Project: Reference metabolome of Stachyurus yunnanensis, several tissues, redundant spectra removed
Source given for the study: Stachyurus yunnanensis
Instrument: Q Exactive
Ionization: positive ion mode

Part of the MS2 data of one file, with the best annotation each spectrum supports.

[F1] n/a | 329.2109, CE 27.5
(79.0549,44) (C6H7+)
(81.0705,61) (C6H9+)
(91.0547,71) (C7H7+)
(93.0704,83) (C7H9+)
(95.0860,47) (C7H11+)
(98.9846,112)
(105.0702,99) (C8H9+)
(107.0858,55) (C8H11+)
(119.0857,100) (C9H11+)
(121.1014,51) (C9H13+)
(131.0856,114) (C10H11+)
(133.1013,64) (C10H13+)
(145.1011,84) (C11H13+)
(147.0804,44)
(159.1168,70) (C12H15+)
(173.0962,71)
(173.1324,128) (C13H17+)
(187.1116,60)
(293.1896,74) (C21H25O+ loss of 2 H2O)
(300.1716,53)
(311.2002,246) (C21H27O2+ loss of H2O)
(329.2108,999) (C21H29O3+ precursor)
Best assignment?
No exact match. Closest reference: Gitoxigenin, CC12CCC(O)CC1CCC1C2CCC2(C)C(C3=CC(=O)OC3)C(O)CC12O ([M+H-H2O]+ 373.2373), shifted by -44.0262 (-C2H4O). That gives C21H29O3+. The scaffold is a hypothesis.

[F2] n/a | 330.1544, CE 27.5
(57.0343,43) (C3H5O+)
(69.0342,54) (C4H5O+)
(70.0658,26)
(81.0339,22)
(85.0289,202) (C4H5O2+)
(97.0289,48) (C5H5O2+)
(98.9845,707)
(105.0701,150) (C8H9+)
(109.0650,55) (C7H9O+)
(127.0390,40) (C6H7O3+)
(133.0647,231) (C9H9O+)
(145.0493,47) (C6H9O4+)
(151.0752,999) (C9H11O2+)
(152.0789,33)
(168.1015,41) (C9H14NO2+)
(174.9920,31)
(176.9885,48)
(180.0859,40) (C6H14NO5+)
Best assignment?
Ion C15H24NO7+, likely [M+NH4]+ of C15H20O7; structure open. Likely class: Organooxygen compounds.

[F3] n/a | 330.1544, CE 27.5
(107.0732,67)
(122.0966,95) (C8H12N+)
(135.0678,25)
(150.0913,999) (C9H12NO+)
(151.0948,29)
(168.1019,54) (C9H14NO2+)
What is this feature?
Ion C15H24NO7+, likely [M+H]+ of C15H23NO7; structure open.

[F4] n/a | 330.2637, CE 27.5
(55.0551,503) (C4H7+)
(67.0550,166) (C5H7+)
(69.0342,47) (C4H5O+)
(69.0707,100) (C5H9+)
(71.0862,53) (C5H11+)
(79.0547,121) (C6H7+)
(81.0705,141) (C6H9+)
(83.0498,53) (C5H7O+)
(83.0861,337) (C6H11+)
(93.0705,76) (C7H9+)
(95.0860,56) (C7H11+)
(97.1016,606) (C7H13+)
(98.9846,496)
(99.0809,69) (C6H11O+)
(107.0859,173) (C8H11+)
(125.0963,569) (C8H13O+)
(135.0808,50) (C9H11O+)
(153.0915,50) (C9H13O2+)
(171.1016,83) (C9H15O3+)
(189.1121,999) (C9H17O4+)
(277.2160,492) (C18H29O2+ loss of 2 H2O + NH3)
(295.2269,61) (C18H31O3+ loss of H2O + NH3)
Identity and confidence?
Ion C18H36NO4+, likely [M+NH4]+ of C18H32O4; structure open.

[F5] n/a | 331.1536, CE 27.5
(91.0547,293) (C7H7+)
(119.0493,178) (C8H7O+)
(129.0699,147) (C10H9+)
(137.0596,752) (C8H9O2+)
(149.0598,121) (C9H9O2+)
(151.0752,999) (C9H11O2+)
(157.0646,118) (C11H9O+)
(161.0597,117) (C10H9O2+)
(163.0753,217) (C10H11O2+)
(165.0697,136) (C13H9+)
(167.0853,171) (C13H11+)
(189.0907,323) (C12H13O2+)
(195.0803,258) (C14H11O+)
(221.0951,135)
(223.0751,126)
(227.1063,302) (C15H15O2+)
(253.0854,111) (C16H13O3+ loss of C3H10O2)
(253.1218,151) (C17H17O2+ loss of C2H6O3)
(255.1014,307) (C16H15O3+ loss of C3H8O2)
(285.1112,189)
(287.1273,392) (C17H19O4+ loss of C2H4O)
(313.1429,134) (C19H21O4+ loss of H2O)
Best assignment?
The ion is C19H23O5+.
